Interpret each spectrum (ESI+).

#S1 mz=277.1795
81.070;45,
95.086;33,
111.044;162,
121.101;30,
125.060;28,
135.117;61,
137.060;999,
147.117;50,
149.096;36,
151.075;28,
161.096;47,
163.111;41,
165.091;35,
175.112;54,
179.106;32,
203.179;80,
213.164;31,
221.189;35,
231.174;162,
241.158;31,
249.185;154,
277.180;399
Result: The ion is C17H25O3+. Confidence 1.00. Observed at 11.9 min.
Fragment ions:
81.070 = C6H9+
111.044 = C6H7O2+
135.117 = C10H15+
137.060 = C8H9O2+
147.117 = C11H15+
161.096 = C11H13O+
163.111 = C11H15O+
175.112 = C12H15O+
203.179 = C15H23+ (C2H2O3 lost)
231.174 = C16H23O+ (CH2O2 lost)
249.185 = C16H25O2+ (CO lost)
277.180 = C17H25O3+ (precursor)

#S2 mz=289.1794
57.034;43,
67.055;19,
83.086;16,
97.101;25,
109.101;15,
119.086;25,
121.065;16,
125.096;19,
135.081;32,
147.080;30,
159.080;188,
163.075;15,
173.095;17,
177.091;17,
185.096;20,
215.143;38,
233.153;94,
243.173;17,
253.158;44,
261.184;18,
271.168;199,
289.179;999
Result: The ion is C18H25O3+. Confidence 1.00. Observed at 12.2 min.
Fragment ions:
57.034 = C3H5O+
67.055 = C5H7+
83.086 = C6H11+
97.101 = C7H13+
109.101 = C8H13+
119.086 = C9H11+
121.065 = C8H9O+
125.096 = C8H13O+
135.081 = C9H11O+
147.080 = C10H11O+
159.080 = C11H11O+
163.075 = C10H11O2+
173.095 = C12H13O+
177.091 = C11H13O2+
185.096 = C13H13O+
215.143 = C15H19O+ (C3H6O2 lost)
233.153 = C15H21O2+ (C3H4O lost)
243.173 = C17H23O+ (CH2O2 lost)
253.158 = C18H21O+ (2 H2O lost)
261.184 = C17H25O2+ (CO lost)
271.168 = C18H23O2+ (H2O lost)
289.179 = C18H25O3+ (precursor)

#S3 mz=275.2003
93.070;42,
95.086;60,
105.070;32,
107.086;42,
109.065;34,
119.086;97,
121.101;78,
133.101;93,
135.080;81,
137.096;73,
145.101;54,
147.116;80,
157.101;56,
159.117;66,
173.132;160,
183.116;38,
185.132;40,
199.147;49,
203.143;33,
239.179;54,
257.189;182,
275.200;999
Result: The ion is C18H27O2+. Likely class: Prenol lipids. Confidence 1.00. Observed at 12.5 min.
Fragment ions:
93.070 = C7H9+
95.086 = C7H11+
105.070 = C8H9+
107.086 = C8H11+
109.065 = C7H9O+
119.086 = C9H11+
121.101 = C9H13+
133.101 = C10H13+
135.080 = C9H11O+
137.096 = C9H13O+
145.101 = C11H13+
147.116 = C11H15+
157.101 = C12H13+
159.117 = C12H15+
173.132 = C13H17+
185.132 = C14H17+ (C4H10O2 lost)
199.147 = C15H19+ (C3H8O2 lost)
203.143 = C14H19O+ (C4H8O lost)
239.179 = C18H23+ (2 H2O lost)
257.189 = C18H25O+ (H2O lost)
275.200 = C18H27O2+ (precursor)

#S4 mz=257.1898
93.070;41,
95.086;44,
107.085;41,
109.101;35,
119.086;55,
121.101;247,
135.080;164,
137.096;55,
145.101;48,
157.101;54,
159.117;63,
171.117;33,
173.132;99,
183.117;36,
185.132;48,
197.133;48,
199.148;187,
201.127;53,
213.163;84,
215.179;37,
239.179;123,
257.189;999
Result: The ion is C18H25O+. Confidence 1.00. Co-elutes with S3, which gives this ion as a fragment: possibly formed in the source. Observed at 12.5 min.
Fragment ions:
93.070 = C7H9+
95.086 = C7H11+
107.085 = C8H11+
109.101 = C8H13+
119.086 = C9H11+
121.101 = C9H13+
135.080 = C9H11O+
137.096 = C9H13O+
145.101 = C11H13+
157.101 = C12H13+
159.117 = C12H15+ (C6H10O lost)
171.117 = C13H15+ (C5H10O lost)
173.132 = C13H17+ (C5H8O lost)
183.117 = C14H15+ (C4H10O lost)
185.132 = C14H17+ (C4H8O lost)
197.133 = C15H17+ (C3H8O lost)
199.148 = C15H19+ (C3H6O lost)
201.127 = C14H17O+ (C4H8 lost)
213.163 = C16H21+ (C2H4O lost)
215.179 = C16H23+ (C2H2O lost)
239.179 = C18H23+ (H2O lost)
257.189 = C18H25O+ (precursor)

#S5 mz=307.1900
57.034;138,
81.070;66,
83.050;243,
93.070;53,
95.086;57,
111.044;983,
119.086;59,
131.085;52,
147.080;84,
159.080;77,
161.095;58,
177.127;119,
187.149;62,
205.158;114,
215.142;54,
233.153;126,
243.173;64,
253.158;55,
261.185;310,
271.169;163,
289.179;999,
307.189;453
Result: The ion is C18H27O4+. Confidence 0.99. Observed at 12.6 min.
Fragment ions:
57.034 = C3H5O+
81.070 = C6H9+
83.050 = C5H7O+
93.070 = C7H9+
95.086 = C7H11+
111.044 = C6H7O2+
119.086 = C9H11+
131.085 = C10H11+
147.080 = C10H11O+
159.080 = C11H11O+
161.095 = C11H13O+
177.127 = C12H17O+
187.149 = C14H19+
205.158 = C14H21O+
215.142 = C15H19O+ (C3H8O3 lost)
233.153 = C15H21O2+ (C3H6O2 lost)
243.173 = C17H23O+ (CH2O2 + H2O lost)
253.158 = C18H21O+ (3 H2O lost)
261.185 = C17H25O2+ (CH2O2 lost)
271.169 = C18H23O2+ (2 H2O lost)
289.179 = C18H25O3+ (H2O lost)
307.189 = C18H27O4+ (precursor)

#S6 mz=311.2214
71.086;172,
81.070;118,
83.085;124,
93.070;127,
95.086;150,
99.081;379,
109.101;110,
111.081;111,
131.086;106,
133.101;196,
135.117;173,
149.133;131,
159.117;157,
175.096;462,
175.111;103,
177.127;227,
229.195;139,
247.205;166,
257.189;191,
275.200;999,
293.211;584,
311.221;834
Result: The ion is C18H31O4+. This ion alone may not settle the call. Confidence 0.98. Observed at 12.6 min.
Fragment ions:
71.086 = C5H11+
81.070 = C6H9+
83.085 = C6H11+
93.070 = C7H9+
95.086 = C7H11+
99.081 = C6H11O+
109.101 = C8H13+
111.081 = C7H11O+
131.086 = C10H11+
133.101 = C10H13+
135.117 = C10H15+
149.133 = C11H17+
159.117 = C12H15+
175.096 = C8H15O4+
177.127 = C12H17O+
229.195 = C17H25+ (CH6O4 lost)
247.205 = C17H27O+ (CH2O2 + H2O lost)
257.189 = C18H25O+ (3 H2O lost)
275.200 = C18H27O2+ (2 H2O lost)
293.211 = C18H29O3+ (H2O lost)
311.221 = C18H31O4+ (precursor)

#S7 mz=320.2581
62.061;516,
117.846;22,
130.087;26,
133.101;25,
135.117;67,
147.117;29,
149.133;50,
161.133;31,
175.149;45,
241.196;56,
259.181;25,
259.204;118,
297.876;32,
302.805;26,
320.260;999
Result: N-acylethanolamine; NAE 18:4; C20H33NO2; [M+H]+. Observed at 12.6 min.
Fragment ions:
62.061 = C2H8NO+
130.087 = C6H12NO2+
133.101 = C10H13+
135.117 = C10H15+
147.117 = C11H15+
149.133 = C11H17+
161.133 = C12H17+
175.149 = C13H19+
320.260 = C20H34NO2+ (precursor)

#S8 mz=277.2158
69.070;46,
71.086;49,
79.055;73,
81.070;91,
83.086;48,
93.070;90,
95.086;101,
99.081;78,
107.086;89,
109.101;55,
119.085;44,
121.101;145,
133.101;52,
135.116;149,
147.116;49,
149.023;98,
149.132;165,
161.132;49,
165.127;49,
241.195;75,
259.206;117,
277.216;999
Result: The ion is C18H29O2+. Confidence 1.00. Observed at 12.7 min.
Fragment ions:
69.070 = C5H9+
71.086 = C5H11+
79.055 = C6H7+
81.070 = C6H9+
83.086 = C6H11+
93.070 = C7H9+
95.086 = C7H11+
99.081 = C6H11O+
107.086 = C8H11+
109.101 = C8H13+
119.085 = C9H11+
121.101 = C9H13+
133.101 = C10H13+
135.116 = C10H15+
147.116 = C11H15+
149.132 = C11H17+
161.132 = C12H17+
165.127 = C11H17O+
241.195 = C18H25+ (2 H2O lost)
259.206 = C18H27O+ (H2O lost)
277.216 = C18H29O2+ (precursor)

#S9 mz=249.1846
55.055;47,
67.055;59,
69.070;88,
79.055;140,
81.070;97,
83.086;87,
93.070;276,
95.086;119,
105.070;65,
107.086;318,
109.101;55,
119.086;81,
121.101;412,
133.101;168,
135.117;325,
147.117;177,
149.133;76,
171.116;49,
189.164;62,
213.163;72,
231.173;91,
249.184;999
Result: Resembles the [M+H-H2O]+ spectrum of FA 18:3;O (m/z 277.2162); the precursor differs by -C2H4. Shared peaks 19, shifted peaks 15. Ion formula C16H25O2+. The scaffold is a hypothesis. Observed at 12.9 min.
Fragment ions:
55.055 = C4H7+
67.055 = C5H7+
69.070 = C5H9+
79.055 = C6H7+
81.070 = C6H9+
83.086 = C6H11+
93.070 = C7H9+
95.086 = C7H11+
105.070 = C8H9+
107.086 = C8H11+
109.101 = C8H13+
119.086 = C9H11+
121.101 = C9H13+
133.101 = C10H13+
135.117 = C10H15+
147.117 = C11H15+
149.133 = C11H17+
171.116 = C13H15+ (C3H10O2 lost)
189.164 = C14H21+ (C2H4O2 lost)
213.163 = C16H21+ (2 H2O lost)
249.184 = C16H25O2+ (precursor)

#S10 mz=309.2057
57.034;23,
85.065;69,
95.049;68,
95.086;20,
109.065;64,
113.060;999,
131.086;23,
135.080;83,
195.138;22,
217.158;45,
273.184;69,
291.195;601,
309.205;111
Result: The ion is C18H29O4+. Confidence 0.97. Observed at 12.9 min.
Fragment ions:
85.065 = C5H9O+
95.049 = C6H7O+
109.065 = C7H9O+
113.060 = C6H9O2+
135.080 = C9H11O+
217.158 = C15H21O+ (C3H8O3 lost)
273.184 = C18H25O2+ (2 H2O lost)
291.195 = C18H27O3+ (H2O lost)
309.205 = C18H29O4+ (precursor)

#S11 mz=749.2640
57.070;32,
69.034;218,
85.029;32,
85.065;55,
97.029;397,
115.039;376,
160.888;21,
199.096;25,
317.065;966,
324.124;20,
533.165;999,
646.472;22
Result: C36H45O17+ fits the precursor and fragments; [M+H]+ of C36H44O17. Structure not assigned. Observed at 13.0 min.
Fragment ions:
69.034 = C4H5O+
85.065 = C5H9O+
97.029 = C5H5O2+
115.039 = C5H7O3+
317.065 = C16H13O7+
533.165 = C26H29O12+

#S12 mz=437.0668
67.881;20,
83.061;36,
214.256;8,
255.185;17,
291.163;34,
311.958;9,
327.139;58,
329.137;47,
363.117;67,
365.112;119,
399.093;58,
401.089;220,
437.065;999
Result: No confident match or formula. Observed at 13.0 min.

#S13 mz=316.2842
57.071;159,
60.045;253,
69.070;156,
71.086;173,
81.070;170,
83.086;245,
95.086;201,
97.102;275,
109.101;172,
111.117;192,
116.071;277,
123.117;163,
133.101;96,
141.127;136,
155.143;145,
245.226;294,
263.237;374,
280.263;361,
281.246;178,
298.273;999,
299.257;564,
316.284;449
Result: The ion is C18H38NO3+. Confidence 1.00. Observed at 13.2 min.
Fragment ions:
57.071 = C4H9+
69.070 = C5H9+
71.086 = C5H11+
81.070 = C6H9+
83.086 = C6H11+
95.086 = C7H11+
97.102 = C7H13+
109.101 = C8H13+
111.117 = C8H15+
123.117 = C9H15+
133.101 = C10H13+
141.127 = C9H17O+
155.143 = C10H19O+
245.226 = C18H29+ (H9NO3 lost)
263.237 = C18H31O+ (2 H2O + NH3 lost)
280.263 = C18H34NO+ (2 H2O lost)
281.246 = C18H33O2+ (H2O + NH3 lost)
298.273 = C18H36NO2+ (H2O lost)
299.257 = C18H35O3+ (NH3 lost)
316.284 = C18H38NO3+ (precursor)

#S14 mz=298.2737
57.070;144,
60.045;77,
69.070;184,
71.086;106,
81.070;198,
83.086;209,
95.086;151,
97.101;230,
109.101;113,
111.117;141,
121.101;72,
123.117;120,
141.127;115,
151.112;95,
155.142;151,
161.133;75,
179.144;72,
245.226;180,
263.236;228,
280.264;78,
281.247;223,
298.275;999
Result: The ion is C18H36NO2+. Confidence 1.00. Observed at 13.2 min.
Fragment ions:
57.070 = C4H9+
60.045 = C2H6NO+
69.070 = C5H9+
71.086 = C5H11+
81.070 = C6H9+
83.086 = C6H11+
95.086 = C7H11+
97.101 = C7H13+
109.101 = C8H13+
111.117 = C8H15+
121.101 = C9H13+
123.117 = C9H15+
141.127 = C9H17O+
151.112 = C10H15O+
155.142 = C10H19O+
161.133 = C12H17+
245.226 = C18H29+ (2 H2O + NH3 lost)
263.236 = C18H31O+ (H2O + NH3 lost)
280.264 = C18H34NO+ (H2O lost)
281.247 = C18H33O2+ (NH3 lost)
298.275 = C18H36NO2+ (precursor)

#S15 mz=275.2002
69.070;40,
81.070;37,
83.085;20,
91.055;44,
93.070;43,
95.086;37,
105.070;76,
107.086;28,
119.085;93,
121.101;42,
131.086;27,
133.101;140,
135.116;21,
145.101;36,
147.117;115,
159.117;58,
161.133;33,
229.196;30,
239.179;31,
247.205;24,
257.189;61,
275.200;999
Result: The ion is C18H27O2+. Likely class: Fatty Acyls. Confidence 1.00. Observed at 13.3 min.
Fragment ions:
69.070 = C5H9+
81.070 = C6H9+
83.085 = C6H11+
91.055 = C7H7+
93.070 = C7H9+
95.086 = C7H11+
105.070 = C8H9+
107.086 = C8H11+
119.085 = C9H11+
121.101 = C9H13+
131.086 = C10H11+
133.101 = C10H13+
135.116 = C10H15+
145.101 = C11H13+
147.117 = C11H15+
159.117 = C12H15+
161.133 = C12H17+
229.196 = C17H25+ (CH2O2 lost)
239.179 = C18H23+ (2 H2O lost)
247.205 = C17H27O+ (CO lost)
257.189 = C18H25O+ (H2O lost)
275.200 = C18H27O2+ (precursor)

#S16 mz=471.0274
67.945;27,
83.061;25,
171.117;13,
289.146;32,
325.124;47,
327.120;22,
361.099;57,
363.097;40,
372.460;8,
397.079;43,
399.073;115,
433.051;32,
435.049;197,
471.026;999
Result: No confident match or formula. Observed at 13.3 min.

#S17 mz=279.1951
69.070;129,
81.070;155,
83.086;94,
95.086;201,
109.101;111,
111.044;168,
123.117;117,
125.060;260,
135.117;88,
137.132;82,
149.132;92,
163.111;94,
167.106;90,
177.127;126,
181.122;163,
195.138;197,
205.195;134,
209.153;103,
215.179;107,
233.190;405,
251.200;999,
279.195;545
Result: The ion is C17H27O3+. Confidence 0.96. Observed at 13.4 min.
Fragment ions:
69.070 = C5H9+
81.070 = C6H9+
83.086 = C6H11+
95.086 = C7H11+
109.101 = C8H13+
111.044 = C6H7O2+
123.117 = C9H15+
125.060 = C7H9O2+
135.117 = C10H15+
137.132 = C10H17+
149.132 = C11H17+
163.111 = C11H15O+
167.106 = C10H15O2+
177.127 = C12H17O+
181.122 = C11H17O2+ (C6H10O lost)
195.138 = C12H19O2+ (C5H8O lost)
205.195 = C15H25+ (C2H2O3 lost)
209.153 = C13H21O2+ (C4H6O lost)
215.179 = C16H23+ (CH2O2 + H2O lost)
233.190 = C16H25O+ (CH2O2 lost)
251.200 = C16H27O2+ (CO lost)
279.195 = C17H27O3+ (precursor)

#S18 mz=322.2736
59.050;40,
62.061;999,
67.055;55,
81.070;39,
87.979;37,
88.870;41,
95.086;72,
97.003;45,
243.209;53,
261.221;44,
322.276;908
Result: NAE 18:3, C20H35NO2, [M+H]+ (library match). Observed at 13.4 min.
Fragment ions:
62.061 = C2H8NO+
81.070 = C6H9+
95.086 = C7H11+
261.221 = C18H29O+ (C2H7NO lost)
322.276 = C20H36NO2+ (precursor)

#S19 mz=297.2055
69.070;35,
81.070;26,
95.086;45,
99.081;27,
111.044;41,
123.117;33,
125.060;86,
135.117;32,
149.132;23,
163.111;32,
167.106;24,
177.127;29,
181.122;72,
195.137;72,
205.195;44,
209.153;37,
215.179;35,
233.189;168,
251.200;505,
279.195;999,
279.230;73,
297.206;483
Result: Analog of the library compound (CC(C(=O)O)=C1CCC2(C)CCC(O)C(C)C2C1=O); mass difference +30.0470, +C2H6. (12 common, 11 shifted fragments) That gives C17H28O4 ([M+H]+). The link is tentative. Observed at 13.4 min.
Fragment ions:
69.070 = C5H9+
81.070 = C6H9+
95.086 = C7H11+
99.081 = C6H11O+
123.117 = C9H15+
135.117 = C10H15+
149.132 = C11H17+
177.127 = C12H17O+
205.195 = C15H25+ (C2H4O4 lost)
215.179 = C16H23+ (CH6O4 lost)
233.189 = C16H25O+ (CH2O2 + H2O lost)
251.200 = C16H27O2+ (CH2O2 lost)
279.195 = C17H27O3+ (H2O lost)
297.206 = C17H29O4+ (precursor)

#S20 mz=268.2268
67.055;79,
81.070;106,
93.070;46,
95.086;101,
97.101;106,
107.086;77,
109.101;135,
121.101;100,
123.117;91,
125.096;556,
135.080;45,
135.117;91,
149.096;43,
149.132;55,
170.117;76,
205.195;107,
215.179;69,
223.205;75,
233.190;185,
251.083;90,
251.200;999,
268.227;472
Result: The ion is C16H30NO2+. Confidence 0.99. Observed at 13.5 min.
Fragment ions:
67.055 = C5H7+
81.070 = C6H9+
93.070 = C7H9+
95.086 = C7H11+
97.101 = C7H13+
107.086 = C8H11+
109.101 = C8H13+
121.101 = C9H13+
123.117 = C9H15+
125.096 = C8H13O+
135.080 = C9H11O+
135.117 = C10H15+
149.132 = C11H17+
170.117 = C9H16NO2+ (C7H14 lost)
205.195 = C15H25+ (CH5NO2 lost)
215.179 = C16H23+ (2 H2O + NH3 lost)
223.205 = C15H27O+ (CH3NO lost)
233.190 = C16H25O+ (H2O + NH3 lost)
251.200 = C16H27O2+ (NH3 lost)
268.227 = C16H30NO2+ (precursor)

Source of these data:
Organism: Solanum
Mass spectrometer: Q Exactive Plus
Preparation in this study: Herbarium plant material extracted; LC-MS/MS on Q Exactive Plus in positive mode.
Method: positive mode, Q Exactive Plus
Material: herbarium plant specimen
Study: RFA Herbarium Solanum samples 2018
